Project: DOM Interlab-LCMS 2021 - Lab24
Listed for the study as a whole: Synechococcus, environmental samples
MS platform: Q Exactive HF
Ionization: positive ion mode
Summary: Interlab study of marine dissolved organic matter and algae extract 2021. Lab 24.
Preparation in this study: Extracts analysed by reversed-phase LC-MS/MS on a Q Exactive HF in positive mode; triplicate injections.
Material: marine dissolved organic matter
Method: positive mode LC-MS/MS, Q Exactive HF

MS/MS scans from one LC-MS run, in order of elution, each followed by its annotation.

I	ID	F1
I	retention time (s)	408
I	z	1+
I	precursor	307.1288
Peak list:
1) 245.1285|3 C14H17N2O2+ (loss of CH2O3)
2) 261.1238|3 C14H17N2O3+ (loss of CH2O2)
3) 263.1384|2 C14H19N2O3+ (loss of CO2)
4) 263.1754|3
5) 289.0806|2
6) 289.1182|18 C15H17N2O4+ (loss of H2O)
7) 289.1382|2
8) 289.1528|2
9) 290.1003|2
10) 307.1282|100 C15H19N2O5+ (precursor)
Result: Composition C15H19N2O5+; not identified further.

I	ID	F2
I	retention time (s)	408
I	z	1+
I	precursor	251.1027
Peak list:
1) 59.0494|3 C3H7O+ (loss of C9H8N2O3)
2) 86.0964|2
3) 101.0598|4 C5H9O2+ (loss of C7H6N2O2)
4) 123.0805|5 C8H11O+ (loss of C4H4N2O3)
5) 161.1073|4 C10H13N2+ (loss of C2H2O4)
6) 189.1023|5 C11H13N2O+ (loss of CH2O3)
7) 207.1128|3 C11H15N2O2+ (loss of CO2)
8) 233.0919|12 C12H13N2O3+ (loss of H2O)
9) 233.1285|5
10) 251.1026|100 C12H15N2O4+ (precursor)
Result: Composition C12H15N2O4+; not identified further.

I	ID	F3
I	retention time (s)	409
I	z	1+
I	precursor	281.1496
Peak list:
1) 72.0809|3 C4H10N+
2) 120.0808|6 C8H10N+ (loss of C6H11NO4)
3) 123.0791|4
4) 136.0758|3 C8H10NO+ (loss of C6H11NO3)
5) 219.1126|3 C12H15N2O2+ (loss of C2H6O2)
6) 235.1076|3 C12H15N2O3+ (loss of C2H6O)
7) 245.1285|9 C14H17N2O2+ (loss of 2 H2O)
8) 263.1026|13
9) 263.1388|18 C14H19N2O3+ (loss of H2O)
10) 281.1482|100 C14H21N2O4+ (precursor)
Result: Composition C14H21N2O4+; not identified further.

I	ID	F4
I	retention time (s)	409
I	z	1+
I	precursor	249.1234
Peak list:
1) 59.0494|2 C3H7O+ (loss of C10H10N2O2)
2) 72.0809|2 C4H10N+ (loss of C9H7NO3)
3) 137.0600|2 C8H9O2+ (loss of C5H8N2O)
4) 161.0964|2 C11H13O+ (loss of C2H4N2O2)
5) 187.1231|8 C12H15N2+ (loss of CH2O3)
6) 203.1180|2 C12H15N2O+ (loss of CH2O2)
7) 205.1337|2 C12H17N2O+ (loss of CO2)
8) 231.0760|3
9) 231.1129|12 C13H15N2O2+ (loss of H2O)
10) 249.1230|100 C13H17N2O3+ (precursor)
Result: C13H17N2O3+; most likely C13H16N2O3 as [M+H]+. No structure assigned.

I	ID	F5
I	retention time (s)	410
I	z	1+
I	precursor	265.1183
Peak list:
1) 86.0965|3 C5H12N+ (loss of C8H5NO4)
2) 127.0390|4 C6H7O3+ (loss of C7H10N2O)
3) 205.0973|7 C11H13N2O2+ (loss of C2H4O2)
4) 219.1128|5 C12H15N2O2+ (loss of CH2O2)
5) 221.1281|3 C12H17N2O2+ (loss of CO2)
6) 229.0711|3
7) 229.0972|3 C13H13N2O2+ (loss of 2 H2O)
8) 247.1076|21 C13H15N2O3+ (loss of H2O)
9) 247.1434|3
10) 265.1174|100 C13H17N2O4+ (precursor)
Result: Composition C13H17N2O4+; not identified further.
